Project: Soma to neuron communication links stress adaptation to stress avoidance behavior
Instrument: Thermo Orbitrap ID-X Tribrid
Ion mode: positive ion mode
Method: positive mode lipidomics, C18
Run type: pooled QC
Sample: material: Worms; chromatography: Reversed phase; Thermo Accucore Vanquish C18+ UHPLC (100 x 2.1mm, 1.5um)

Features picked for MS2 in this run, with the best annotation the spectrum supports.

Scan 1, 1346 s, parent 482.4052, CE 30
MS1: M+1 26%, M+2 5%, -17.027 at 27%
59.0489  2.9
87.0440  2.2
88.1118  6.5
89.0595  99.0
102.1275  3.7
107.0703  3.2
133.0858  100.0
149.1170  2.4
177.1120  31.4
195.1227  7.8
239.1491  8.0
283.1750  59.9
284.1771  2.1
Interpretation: Likely formula C25H52O7 ([M+NH4]+, ion C25H56NO7+). Likely class: Organooxygen compounds.
Ranked candidates for C25H52O7 [M+NH4]+: CCCCCCCCCCCCCOCCOCCOCCOCCOCCOCCO (0.28); CCCCCCCCCCCC(C)OCCOCCOCCOCCOCCOCCO (in silico) (0.06); other (0.66)
Annotated peaks: 195.1227: C8H19O5+; 239.1491: C10H23O6+; 283.1750: C12H27O7+

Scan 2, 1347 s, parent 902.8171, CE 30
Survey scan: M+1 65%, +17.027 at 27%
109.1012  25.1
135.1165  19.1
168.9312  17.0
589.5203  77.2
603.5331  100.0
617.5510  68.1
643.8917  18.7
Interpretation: [M+NH4]+ of TG 54:3, C57H104O6 (rule-based lipid annotation).
Annotated peaks: 109.1012: C8H13+; 135.1165: C10H15+; 603.5331: C39H71O4+

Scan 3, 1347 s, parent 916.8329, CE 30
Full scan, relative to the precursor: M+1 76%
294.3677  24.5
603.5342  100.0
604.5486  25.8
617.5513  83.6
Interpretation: Ion formula C58H110NO6+; adduct and structure open. Likely class: Glycerolipids.
Annotated peaks: 603.5342: C39H71O4+; 604.5486: C35H74NO6+

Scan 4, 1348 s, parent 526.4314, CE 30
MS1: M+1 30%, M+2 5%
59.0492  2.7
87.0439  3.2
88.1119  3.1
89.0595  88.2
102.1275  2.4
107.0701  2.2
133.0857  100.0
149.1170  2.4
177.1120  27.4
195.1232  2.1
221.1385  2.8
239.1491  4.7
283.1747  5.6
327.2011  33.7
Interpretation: Likely formula C27H56O8 ([M+NH4]+, ion C27H60NO8+).
Ranked candidates for C27H56O8 [M+NH4]+: CCCCCCCCCCCCCOCCOCCOCCOCCOCCOCCOCCO (0.19); CCCCCCCCCCCC(C)OCCOCCOCCOCCOCCOCCOCCO (in silico) (0.10); other (0.71)
Annotated peaks: 239.1491: C10H23O6+; 283.1747: C12H27O7+; 327.2011: C14H31O8+

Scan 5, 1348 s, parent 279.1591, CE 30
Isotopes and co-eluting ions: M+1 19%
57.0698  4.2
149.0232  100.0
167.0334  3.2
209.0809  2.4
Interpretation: Ion formula C16H23O4+; adduct and structure open. Likely class: Benzene and substituted derivatives.
Annotated peaks: 57.0698: C4H9+; 149.0232: C8H5O3+

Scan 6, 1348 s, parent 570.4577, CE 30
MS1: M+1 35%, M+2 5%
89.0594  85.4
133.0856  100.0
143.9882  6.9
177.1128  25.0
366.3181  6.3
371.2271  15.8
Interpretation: Likely formula C29H60O9 ([M+NH4]+, ion C29H64NO9+).
Ranked candidates for C29H60O9 [M+NH4]+: CCCCCCCCCCCC(C)OCCOCCOCCOCCOCCOCCOCCOCCO (0.26); CCCCCCCCCCCCCOCCOCCOCCOCCOCCOCCOCCOCCO (0.14); CCCCCCCCCCC(CC)OCCOCCOCCOCCOCCOCCOCCOCCO (in silico) (0.04); CCCCCCC(CCCCCC)OCCOCCOCCOCCOCCOCCOCCOCCO (in silico) (0.03); other (0.53)
Annotated peaks: 89.0594: C4H9O2+; 133.0856: C6H13O3+; 371.2271: C16H35O9+

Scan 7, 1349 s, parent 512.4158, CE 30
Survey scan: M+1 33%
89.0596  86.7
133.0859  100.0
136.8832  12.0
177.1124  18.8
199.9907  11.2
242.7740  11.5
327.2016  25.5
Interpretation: Likely formula C26H54O8 ([M+NH4]+, ion C26H58NO8+).
Ranked candidates for C26H54O8 [M+NH4]+: Dodecylheptaglycol, CCCCCCCCCCCCOCCOCCOCCOCCOCCOCCOCCO (0.30); CCCCCCCCCCC(C)OCCOCCOCCOCCOCCOCCOCCO (in silico) (0.05); other (0.65)
Annotated peaks: 89.0596: C4H9O2+; 133.0859: C6H13O3+; 177.1124: C8H17O4+; 327.2016: C14H31O8+

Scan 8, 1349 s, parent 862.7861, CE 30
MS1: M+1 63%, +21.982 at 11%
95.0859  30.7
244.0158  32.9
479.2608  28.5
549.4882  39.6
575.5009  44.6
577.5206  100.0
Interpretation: Level 3: TG 51:2 | C54H100O6 | [M+NH4]+.
Annotated peaks: 95.0859: C7H11+; 549.4882: C35H65O4+; 575.5009: C37H67O4+

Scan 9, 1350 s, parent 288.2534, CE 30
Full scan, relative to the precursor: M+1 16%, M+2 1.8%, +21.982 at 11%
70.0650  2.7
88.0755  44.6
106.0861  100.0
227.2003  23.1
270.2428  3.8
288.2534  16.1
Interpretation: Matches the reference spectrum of Lauryl diethanolamide. Formula C16H33NO3, ion [M+H]+, structure CCCCCCCCCCCC(=O)N(CCO)CCO. The spectrum does not place double bonds or branches. (Lipids and lipid-like molecules / Fatty Acyls).
Annotated peaks: 70.0650: C4H8N+; 88.0755: C4H10NO+; 106.0861: C4H12NO2+; 227.2003: C14H27O2+ (loss of C2H7NO); 270.2428: C16H32NO2+ (loss of H2O); 288.2534: C16H34NO3+ precursor

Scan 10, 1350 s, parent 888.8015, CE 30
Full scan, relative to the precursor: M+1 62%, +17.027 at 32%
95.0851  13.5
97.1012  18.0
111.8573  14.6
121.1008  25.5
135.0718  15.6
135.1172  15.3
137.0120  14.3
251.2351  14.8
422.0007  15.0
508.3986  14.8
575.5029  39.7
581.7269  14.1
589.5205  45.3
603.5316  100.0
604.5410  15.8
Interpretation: Lipid: TG 53:3 (C56H102O6, [M+NH4]+).
Annotated peaks: 95.0851: C7H11+; 97.1012: C7H13+; 121.1008: C9H13+; 135.1172: C10H15+; 508.3986: C30H54NO5+; 575.5029: C37H67O4+; 604.5410: C39H72O4+•

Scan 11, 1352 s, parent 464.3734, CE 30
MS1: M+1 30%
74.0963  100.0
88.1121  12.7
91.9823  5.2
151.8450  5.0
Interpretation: Ion formula C28H50NO4+; adduct and structure open.
Annotated peaks: 74.0963: C4H12N+; 88.1121: C5H14N+

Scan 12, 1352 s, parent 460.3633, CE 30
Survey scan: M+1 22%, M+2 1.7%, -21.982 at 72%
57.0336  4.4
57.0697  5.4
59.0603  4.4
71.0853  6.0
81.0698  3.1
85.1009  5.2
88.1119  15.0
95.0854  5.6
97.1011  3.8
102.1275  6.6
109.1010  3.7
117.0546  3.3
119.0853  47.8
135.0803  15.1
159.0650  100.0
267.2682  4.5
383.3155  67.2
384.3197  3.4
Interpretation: Ion formula C25H50NO6+; adduct and structure open. Likely class: Glycerolipids.
Annotated peaks: 57.0336: C3H5O+; 57.0697: C4H9+; 71.0853: C5H11+; 85.1009: C6H13+; 95.0854: C7H11+; 119.0853: C9H11+; 135.0803: C9H11O+; 159.0650: C7H11O4+; 267.2682: C18H35O+; 383.3155: C23H43O4+ (loss of C2H7NO2)

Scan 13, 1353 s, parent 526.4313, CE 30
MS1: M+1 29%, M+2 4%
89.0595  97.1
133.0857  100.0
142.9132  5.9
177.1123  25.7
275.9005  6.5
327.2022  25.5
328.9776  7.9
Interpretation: Likely formula C27H56O8 ([M+NH4]+, ion C27H60NO8+). Likely class: Organooxygen compounds.
Ranked candidates for C27H56O8 [M+NH4]+: CCCCCCCCCCCCCOCCOCCOCCOCCOCCOCCOCCO (0.19); CCCCCCCCCCCC(C)OCCOCCOCCOCCOCCOCCOCCO (in silico) (0.10); other (0.71)

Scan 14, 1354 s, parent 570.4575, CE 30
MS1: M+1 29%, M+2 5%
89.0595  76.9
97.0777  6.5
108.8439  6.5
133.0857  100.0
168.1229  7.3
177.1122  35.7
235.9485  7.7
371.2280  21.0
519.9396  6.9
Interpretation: Likely formula C29H60O9 ([M+NH4]+, ion C29H64NO9+).
Ranked candidates for C29H60O9 [M+NH4]+: CCCCCCCCCCCC(C)OCCOCCOCCOCCOCCOCCOCCOCCO (0.26); CCCCCCCCCCCCCOCCOCCOCCOCCOCCOCCOCCOCCO (0.14); CCCCCCCCCCC(CC)OCCOCCOCCOCCOCCOCCOCCOCCO (in silico) (0.04); CCCCCCC(CCCCCC)OCCOCCOCCOCCOCCOCCOCCOCCO (in silico) (0.03); other (0.53)
Annotated peaks: 89.0595: C4H9O2+; 133.0857: C6H13O3+; 177.1122: C8H17O4+

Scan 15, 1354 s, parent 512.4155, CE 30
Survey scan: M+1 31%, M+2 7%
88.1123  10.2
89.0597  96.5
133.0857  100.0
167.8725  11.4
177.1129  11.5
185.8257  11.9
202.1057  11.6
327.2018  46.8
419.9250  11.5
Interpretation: Likely formula C26H54O8 ([M+NH4]+, ion C26H58NO8+). Likely class: Organooxygen compounds.
Ranked candidates for C26H54O8 [M+NH4]+: Dodecylheptaglycol, CCCCCCCCCCCCOCCOCCOCCOCCOCCOCCOCCO (0.30); CCCCCCCCCCC(C)OCCOCCOCCOCCOCCOCCOCCO (in silico) (0.05); other (0.65)
Annotated peaks: 89.0597: C4H9O2+; 133.0857: C6H13O3+

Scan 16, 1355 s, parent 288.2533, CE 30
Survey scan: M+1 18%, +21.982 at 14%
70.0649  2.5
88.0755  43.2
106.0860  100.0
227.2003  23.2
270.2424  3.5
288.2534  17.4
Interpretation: Putatively Lauryl diethanolamide (C16H33NO3, [M+H]+): CCCCCCCCCCCC(=O)N(CCO)CCO Branching and double-bond position are not determined by this spectrum. Compound class: Fatty Acyls.
Annotated peaks: 70.0649: C4H8N+; 88.0755: C4H10NO+; 106.0860: C4H12NO2+; 227.2003: C14H27O2+ (loss of C2H7NO); 270.2424: C16H32NO2+ (loss of H2O); 288.2534: C16H34NO3+ precursor

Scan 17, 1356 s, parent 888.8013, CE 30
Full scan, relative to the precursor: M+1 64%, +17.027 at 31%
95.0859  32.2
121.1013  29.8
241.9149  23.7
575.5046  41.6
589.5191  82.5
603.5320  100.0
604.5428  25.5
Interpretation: Lipid: TG 53:3 (C56H102O6, [M+NH4]+).
Annotated peaks: 95.0859: C7H11+; 121.1013: C9H13+; 589.5191: C38H69O4+; 603.5320: C39H71O4+; 604.5428: C39H72O4+•

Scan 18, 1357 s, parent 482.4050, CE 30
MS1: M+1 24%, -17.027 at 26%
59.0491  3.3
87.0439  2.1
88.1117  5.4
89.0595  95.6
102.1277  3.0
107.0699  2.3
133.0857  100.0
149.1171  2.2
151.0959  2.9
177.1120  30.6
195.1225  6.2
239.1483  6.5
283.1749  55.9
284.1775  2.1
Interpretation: Likely formula C25H52O7 ([M+NH4]+, ion C25H56NO7+).
Ranked candidates for C25H52O7 [M+NH4]+: CCCCCCCCCCCCCOCCOCCOCCOCCOCCOCCO (0.28); CCCCCCCCCCCC(C)OCCOCCOCCOCCOCCOCCO (in silico) (0.06); other (0.66)
Annotated peaks: 195.1225: C8H19O5+; 239.1483: C10H23O6+; 283.1749: C12H27O7+

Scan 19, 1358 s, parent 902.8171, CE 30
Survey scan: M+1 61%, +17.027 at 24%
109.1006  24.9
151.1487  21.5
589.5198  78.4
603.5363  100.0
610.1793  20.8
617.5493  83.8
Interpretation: Level 3: TG 54:3 | C57H104O6 | [M+NH4]+. Sum composition; the individual chains are not resolved.
Annotated peaks: 109.1006: C8H13+; 151.1487: C11H19+; 617.5493: C40H73O4+

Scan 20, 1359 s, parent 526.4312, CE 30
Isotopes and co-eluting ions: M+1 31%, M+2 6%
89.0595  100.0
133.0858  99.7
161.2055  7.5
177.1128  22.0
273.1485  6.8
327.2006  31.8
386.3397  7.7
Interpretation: Likely formula C27H56O8 ([M+NH4]+, ion C27H60NO8+).
Ranked candidates for C27H56O8 [M+NH4]+: CCCCCCCCCCCCCOCCOCCOCCOCCOCCOCCOCCO (0.19); CCCCCCCCCCCC(C)OCCOCCOCCOCCOCCOCCOCCO (in silico) (0.10); other (0.71)
Annotated peaks: 327.2006: C14H31O8+

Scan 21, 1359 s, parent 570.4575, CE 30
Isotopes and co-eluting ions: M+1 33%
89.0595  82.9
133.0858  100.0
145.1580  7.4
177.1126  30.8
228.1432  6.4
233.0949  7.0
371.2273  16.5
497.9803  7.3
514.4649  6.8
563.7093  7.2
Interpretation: Likely formula C29H60O9 ([M+NH4]+, ion C29H64NO9+). Likely class: Organooxygen compounds.
Ranked candidates for C29H60O9 [M+NH4]+: CCCCCCCCCCCC(C)OCCOCCOCCOCCOCCOCCOCCOCCO (0.26); CCCCCCCCCCCCCOCCOCCOCCOCCOCCOCCOCCOCCO (0.14); CCCCCCCCCCC(CC)OCCOCCOCCOCCOCCOCCOCCOCCO (in silico) (0.04); CCCCCCC(CCCCCC)OCCOCCOCCOCCOCCOCCOCCOCCO (in silico) (0.03); other (0.53)
Annotated peaks: 89.0595: C4H9O2+; 133.0858: C6H13O3+; 145.1580: C9H21O+; 177.1126: C8H17O4+; 371.2273: C16H35O9+

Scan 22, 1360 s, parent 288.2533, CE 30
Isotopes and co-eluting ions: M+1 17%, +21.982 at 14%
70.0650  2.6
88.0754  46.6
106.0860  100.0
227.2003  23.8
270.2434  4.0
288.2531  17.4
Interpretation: Neutral formula C16H33NO3 ([M+H]+); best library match Lauryl diethanolamide, SMILES CCCCCCCCCCCC(=O)N(CCO)CCO. The spectrum does not place double bonds or branches.
Annotated peaks: 70.0650: C4H8N+; 88.0754: C4H10NO+; 106.0860: C4H12NO2+; 227.2003: C14H27O2+ (loss of C2H7NO); 288.2531: C16H34NO3+ precursor

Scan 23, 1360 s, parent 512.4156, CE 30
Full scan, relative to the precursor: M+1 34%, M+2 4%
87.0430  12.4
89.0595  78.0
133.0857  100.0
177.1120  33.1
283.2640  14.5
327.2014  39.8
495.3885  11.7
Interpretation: Likely formula C26H54O8 ([M+NH4]+, ion C26H58NO8+). Likely class: Organooxygen compounds.
Ranked candidates for C26H54O8 [M+NH4]+: Dodecylheptaglycol, CCCCCCCCCCCCOCCOCCOCCOCCOCCOCCOCCO (0.30); CCCCCCCCCCC(C)OCCOCCOCCOCCOCCOCCOCCO (in silico) (0.05); other (0.65)
Annotated peaks: 87.0430: C4H7O2+; 89.0595: C4H9O2+; 133.0857: C6H13O3+; 177.1120: C8H17O4+; 327.2014: C14H31O8+; 495.3885: C26H55O8+ (loss of NH3)

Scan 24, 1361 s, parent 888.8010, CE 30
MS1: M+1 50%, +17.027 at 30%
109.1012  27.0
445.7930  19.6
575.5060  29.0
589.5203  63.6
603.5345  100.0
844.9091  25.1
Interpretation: Lipid: TG 53:3 (C56H102O6, [M+NH4]+).
Annotated peaks: 109.1012: C8H13+; 603.5345: C39H71O4+

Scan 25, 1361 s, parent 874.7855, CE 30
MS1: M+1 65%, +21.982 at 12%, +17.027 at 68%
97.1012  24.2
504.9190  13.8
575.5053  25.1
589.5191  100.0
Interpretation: Best ion formula, uncertain: C55H104NO6+.
Annotated peaks: 97.1012: C7H13+; 589.5191: C38H69O4+

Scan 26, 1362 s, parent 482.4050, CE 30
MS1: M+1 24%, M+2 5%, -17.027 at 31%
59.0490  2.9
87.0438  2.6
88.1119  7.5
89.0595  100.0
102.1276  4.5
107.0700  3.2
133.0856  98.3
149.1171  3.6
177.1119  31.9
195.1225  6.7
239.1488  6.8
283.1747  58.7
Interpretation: Likely formula C25H52O7 ([M+NH4]+, ion C25H56NO7+). Likely class: Organooxygen compounds.
Ranked candidates for C25H52O7 [M+NH4]+: CCCCCCCCCCCCCOCCOCCOCCOCCOCCOCCO (0.28); CCCCCCCCCCCC(C)OCCOCCOCCOCCOCCOCCO (in silico) (0.06); other (0.66)
Annotated peaks: 195.1225: C8H19O5+; 239.1488: C10H23O6+; 283.1747: C12H27O7+

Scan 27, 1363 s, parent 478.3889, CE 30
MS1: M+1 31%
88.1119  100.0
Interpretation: Ion formula C29H52NO4+; adduct and structure open.
Annotated peaks: 88.1119: C5H14N+

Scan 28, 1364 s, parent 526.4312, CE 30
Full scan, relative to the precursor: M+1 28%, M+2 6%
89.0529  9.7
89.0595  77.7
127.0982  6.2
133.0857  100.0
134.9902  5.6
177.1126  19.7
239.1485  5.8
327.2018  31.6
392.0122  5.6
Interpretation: Likely formula C27H56O8 ([M+NH4]+, ion C27H60NO8+). Likely class: Organooxygen compounds.
Ranked candidates for C27H56O8 [M+NH4]+: CCCCCCCCCCCCCOCCOCCOCCOCCOCCOCCOCCO (0.19); CCCCCCCCCCCC(C)OCCOCCOCCOCCOCCOCCOCCO (in silico) (0.10); other (0.71)
Annotated peaks: 239.1485: C10H23O6+

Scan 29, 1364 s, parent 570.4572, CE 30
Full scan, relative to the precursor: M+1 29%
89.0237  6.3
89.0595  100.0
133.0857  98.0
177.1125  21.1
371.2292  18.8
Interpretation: Likely formula C29H60O9 ([M+NH4]+, ion C29H64NO9+). Likely class: Organooxygen compounds.
Ranked candidates for C29H60O9 [M+NH4]+: CCCCCCCCCCCC(C)OCCOCCOCCOCCOCCOCCOCCOCCO (0.26); CCCCCCCCCCCCCOCCOCCOCCOCCOCCOCCOCCOCCO (0.14); CCCCCCCCCCC(CC)OCCOCCOCCOCCOCCOCCOCCOCCO (in silico) (0.04); CCCCCCC(CCCCCC)OCCOCCOCCOCCOCCOCCOCCOCCO (in silico) (0.03); other (0.53)
Annotated peaks: 89.0237: C3H5O3+; 89.0595: C4H9O2+; 133.0857: C6H13O3+; 177.1125: C8H17O4+
